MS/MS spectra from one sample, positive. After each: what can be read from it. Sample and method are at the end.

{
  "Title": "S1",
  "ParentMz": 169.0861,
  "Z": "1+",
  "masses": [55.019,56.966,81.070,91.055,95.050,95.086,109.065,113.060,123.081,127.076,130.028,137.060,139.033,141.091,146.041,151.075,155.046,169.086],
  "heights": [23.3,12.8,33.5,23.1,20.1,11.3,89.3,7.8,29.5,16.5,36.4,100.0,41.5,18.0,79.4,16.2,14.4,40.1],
  "assignment": ["C3H3O+","","C6H9+","C7H7+","C6H7O+","C7H11+","C7H9O+","C6H9O2+","C8H11O+","C7H11O2+","","C8H9O2+","","C8H13O2+","","C9H11O2+","","precursor"]
}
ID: Ion formula C9H13O3+; adduct and structure open. Confidence 1.00. Retention 5.3 min.

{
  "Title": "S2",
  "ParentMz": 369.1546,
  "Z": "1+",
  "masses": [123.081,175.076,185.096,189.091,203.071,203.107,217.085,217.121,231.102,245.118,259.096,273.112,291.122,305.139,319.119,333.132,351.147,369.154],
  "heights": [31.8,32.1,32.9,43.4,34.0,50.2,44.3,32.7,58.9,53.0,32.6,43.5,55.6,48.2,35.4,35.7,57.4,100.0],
  "assignment": ["C8H11O+","C11H11O2+","C13H13O+","C12H13O2+","C12H11O3+","C13H15O2+","","","C14H15O3+","C15H17O3+","C15H15O4+","","","C17H21O5+","C17H19O6+","","","precursor"]
}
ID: C18H25O8+; most likely C18H24O8 as [M+H]+. No structure assigned. Confidence 0.94. Retention 5.3 min.

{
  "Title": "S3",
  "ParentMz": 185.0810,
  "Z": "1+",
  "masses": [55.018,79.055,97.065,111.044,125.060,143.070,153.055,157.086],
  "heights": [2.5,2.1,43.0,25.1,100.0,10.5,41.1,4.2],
  "assignment": ["","","C6H9O+","C6H7O2+","C7H9O2+","C7H11O3+","C8H9O3+","C8H13O3+"]
}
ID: Ion formula C9H13O4+; adduct and structure open. Confidence 1.00. Retention 5.3 min.

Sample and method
Source given for the study: environmental samples
Extract: PPL solid-phase extraction
Method: laboratory 7
Material: algae extract 5% in marine DOM
Project: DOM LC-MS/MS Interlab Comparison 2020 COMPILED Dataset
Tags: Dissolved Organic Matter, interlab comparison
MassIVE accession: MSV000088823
